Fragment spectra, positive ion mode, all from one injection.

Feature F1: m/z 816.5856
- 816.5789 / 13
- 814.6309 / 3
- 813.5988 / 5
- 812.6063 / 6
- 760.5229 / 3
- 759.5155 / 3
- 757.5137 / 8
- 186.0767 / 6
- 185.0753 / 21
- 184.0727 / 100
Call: Ion formula C46H84NNaO7P+; adduct and structure open. Class: Glycerophospholipids. Another ion of the same compound would help confirm this. tR 10.7 min.

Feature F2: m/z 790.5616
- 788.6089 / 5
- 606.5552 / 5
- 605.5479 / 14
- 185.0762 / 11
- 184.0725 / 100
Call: C42H81NO10P+; most likely C42H80NO10P as [M+H]+. No structure assigned. Class: Glycerophospholipids. tR 9.4 min.
Fragment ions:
m/z 605.5479 C39H73O4+
m/z 606.5552 C35H77NO4P+

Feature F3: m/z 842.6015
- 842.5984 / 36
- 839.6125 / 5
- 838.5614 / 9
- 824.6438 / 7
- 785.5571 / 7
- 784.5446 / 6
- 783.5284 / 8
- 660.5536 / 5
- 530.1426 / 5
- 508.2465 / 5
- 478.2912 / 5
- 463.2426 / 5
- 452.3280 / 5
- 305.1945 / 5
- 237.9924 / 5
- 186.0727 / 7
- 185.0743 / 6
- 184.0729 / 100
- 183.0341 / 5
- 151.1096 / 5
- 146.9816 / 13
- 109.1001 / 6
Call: Ion formula C48H86NNaO7P+; adduct and structure open. Class: Glycerophospholipids. Another ion of the same compound would help confirm this. tR 9.9 min.
Fragment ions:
m/z 109.1001 C8H13+
m/z 146.9816 C2H5NaO4P+
m/z 186.0727 C6H13NNaO4+
m/z 452.3280 C33H42N+
m/z 842.5984 precursor

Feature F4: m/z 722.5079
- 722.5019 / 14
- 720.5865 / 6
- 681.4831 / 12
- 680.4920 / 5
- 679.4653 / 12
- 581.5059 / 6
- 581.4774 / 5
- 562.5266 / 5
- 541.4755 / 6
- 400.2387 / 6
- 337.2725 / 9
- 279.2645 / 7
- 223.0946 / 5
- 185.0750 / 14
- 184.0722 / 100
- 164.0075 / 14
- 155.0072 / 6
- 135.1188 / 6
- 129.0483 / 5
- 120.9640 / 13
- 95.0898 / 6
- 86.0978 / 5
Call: Best ion formula, uncertain: C41H73NO7P+. tR 11.5 min.
Fragment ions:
m/z 223.0946 C12H15O4+
m/z 337.2725 C21H37O3+
m/z 679.4653 C39H68O7P+ loss of C2H5N
m/z 681.4831 C39H70O7P+ loss of C2H3N
m/z 722.5019 precursor

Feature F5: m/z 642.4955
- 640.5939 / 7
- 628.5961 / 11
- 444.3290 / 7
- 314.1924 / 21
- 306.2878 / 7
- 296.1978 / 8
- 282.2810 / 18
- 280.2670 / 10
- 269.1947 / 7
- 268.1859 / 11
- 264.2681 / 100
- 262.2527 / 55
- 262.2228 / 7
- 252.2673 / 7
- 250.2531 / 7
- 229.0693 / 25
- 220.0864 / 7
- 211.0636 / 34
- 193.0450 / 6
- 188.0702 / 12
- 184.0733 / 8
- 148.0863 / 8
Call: Level 3: HexCer 30:2;O2 | C36H67NO8 | [M+H]+. Only the total of carbons and double bonds is known. tR 11.1 min.
Fragment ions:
m/z 188.0702 C11H10NO2+
m/z 229.0693 C10H13O6+
m/z 252.2673 C17H34N+
m/z 296.1978 C20H26NO+
m/z 444.3290 C24H46NO6+

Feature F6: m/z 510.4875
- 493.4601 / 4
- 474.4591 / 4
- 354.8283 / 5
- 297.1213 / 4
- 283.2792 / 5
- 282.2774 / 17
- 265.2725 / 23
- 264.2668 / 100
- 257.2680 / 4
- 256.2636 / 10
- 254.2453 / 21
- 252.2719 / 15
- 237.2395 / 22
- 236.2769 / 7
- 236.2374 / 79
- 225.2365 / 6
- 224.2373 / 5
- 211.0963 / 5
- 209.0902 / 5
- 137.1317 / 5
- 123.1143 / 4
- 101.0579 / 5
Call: [M+H]+ of Cer 18:1;O2/14:0, C32H63NO3 (rule-based lipid annotation). tR 11.3 min.
Fragment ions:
m/z 137.1317 C10H17+
m/z 254.2453 C16H32NO+
m/z 264.2668 C18H34N+
m/z 282.2774 C18H36NO+

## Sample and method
Sample origin: Homo sapiens
Acquired on: maXis
Study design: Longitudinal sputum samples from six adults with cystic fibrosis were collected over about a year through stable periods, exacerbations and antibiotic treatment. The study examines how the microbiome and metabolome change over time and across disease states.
Sample metadata: clinical group: cystic fibrosis; extract: ethyl acetate and methanol; method: Bruker maXis Impact II, C18 reversed-phase LC-MS/MS; material: sputum
Project: Longitudinal CF Sputum Samples
Keywords: Cystic Fibrosis
Accession: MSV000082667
